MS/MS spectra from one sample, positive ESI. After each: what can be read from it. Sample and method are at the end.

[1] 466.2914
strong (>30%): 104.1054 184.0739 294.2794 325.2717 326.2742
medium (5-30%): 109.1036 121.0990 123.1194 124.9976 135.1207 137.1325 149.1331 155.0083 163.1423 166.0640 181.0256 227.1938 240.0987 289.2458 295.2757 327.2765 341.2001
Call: The ion is C22H45NO7P+. Class: Glycerophospholipids. (p = 1.00). RT = 5.7 min

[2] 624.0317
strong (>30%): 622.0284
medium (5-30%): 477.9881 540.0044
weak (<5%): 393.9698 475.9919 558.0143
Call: No annotation. RT = 6.3 min

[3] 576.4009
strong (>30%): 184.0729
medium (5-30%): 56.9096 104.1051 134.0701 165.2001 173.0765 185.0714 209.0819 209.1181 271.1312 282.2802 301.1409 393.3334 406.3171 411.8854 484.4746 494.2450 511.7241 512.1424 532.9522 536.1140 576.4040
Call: Peaks explained: 393.3334 C25H45O3+, 301.1409 C18H21O4+, 271.1312 C17H19O3+. Lipid: LPC 22:2 (C30H58NO7P, [M+H]+). Double-bond position and branching are not determined. RT = 7.4 min

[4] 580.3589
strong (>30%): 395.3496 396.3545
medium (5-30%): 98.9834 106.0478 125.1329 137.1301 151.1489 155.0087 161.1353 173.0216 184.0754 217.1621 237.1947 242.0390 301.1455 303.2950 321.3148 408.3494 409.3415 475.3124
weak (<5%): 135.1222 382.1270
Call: Assigned ions: 395.3496 C25H47O3+, 321.3148 C22H41O+, 155.0087 C3H8O5P+. The ion is C28H55NO9P+. Class: Glycerophospholipids. (p = 0.99). RT = 7.7 min

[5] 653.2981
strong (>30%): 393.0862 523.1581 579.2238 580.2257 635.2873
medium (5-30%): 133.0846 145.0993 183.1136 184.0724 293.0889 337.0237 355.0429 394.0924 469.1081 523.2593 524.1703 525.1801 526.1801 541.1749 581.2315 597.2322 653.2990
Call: Peaks explained: 635.2873 C36H41F2N2O6+, 579.2238 C32H33F2N2O6+, 525.1801 C28H27F2N2O6+. Formula only (level 4): C36H42F2N2O7, [M+H]+. RT = 7.9 min

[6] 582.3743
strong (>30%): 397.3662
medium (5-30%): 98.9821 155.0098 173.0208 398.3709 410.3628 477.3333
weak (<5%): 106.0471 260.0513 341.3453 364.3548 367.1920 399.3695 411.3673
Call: Main product ions: 477.3333 C25H50O6P+, 397.3662 C25H49O3+, 173.0208 C3H10O6P+, 155.0098 C3H8O5P+. The ion is C28H57NO9P+. Class: Glycerophospholipids. (p = 0.99). RT = 8.5 min

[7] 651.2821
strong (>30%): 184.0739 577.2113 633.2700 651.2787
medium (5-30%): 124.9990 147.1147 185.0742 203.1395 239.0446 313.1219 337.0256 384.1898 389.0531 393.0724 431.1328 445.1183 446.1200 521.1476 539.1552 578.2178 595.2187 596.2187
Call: Peaks explained: 633.2700 C35H34FN8O3+, 595.2187 C31H28FN8O4+, 578.2178 C33H29FN5O4+, 521.1476 C27H18FN8O3+, 445.1183 C26H14FN6O+, 185.0742 C13H10F+. Level 4: C35H35FN8O4 | [M+H]+. RT = 8.9 min

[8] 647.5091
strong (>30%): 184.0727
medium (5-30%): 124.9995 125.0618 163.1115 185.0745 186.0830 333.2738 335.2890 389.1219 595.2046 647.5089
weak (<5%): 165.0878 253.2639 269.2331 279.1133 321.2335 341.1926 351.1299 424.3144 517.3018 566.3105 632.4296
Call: Fragments: 279.1133 C15H20O3P+, 163.1115 C11H15O+, 124.9995 C2H6O4P+. sphingomyelin; SM 30:1;O2; C35H71N2O6P; [M+H]+. Only the total of carbons and double bonds is known. RT = 8.9 min

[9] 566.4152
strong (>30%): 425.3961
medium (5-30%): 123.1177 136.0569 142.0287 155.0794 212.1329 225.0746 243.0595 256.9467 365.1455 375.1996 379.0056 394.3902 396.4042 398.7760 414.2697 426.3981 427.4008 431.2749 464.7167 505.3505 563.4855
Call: Level 3: LPE 24:0 | C29H60NO7P | [M+H]+. RT = 9.6 min

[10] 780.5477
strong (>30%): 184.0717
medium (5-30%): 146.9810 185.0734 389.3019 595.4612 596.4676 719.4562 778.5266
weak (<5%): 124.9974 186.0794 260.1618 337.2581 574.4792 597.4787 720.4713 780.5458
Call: Likely formula C44H78NO8P ([M+H]+, ion C44H79NO8P+). Class: Glycerophospholipids. (p = 0.92). RT = 11.5 min

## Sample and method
Organism: Homo sapiens
Mass spectrometer: maXis
This injection: material: gastrointestinal mucosal biopsy or stool; method: organic extract, maXis
Project: Human dataset
Keywords: Human, Gastrointestinal tract
MassIVE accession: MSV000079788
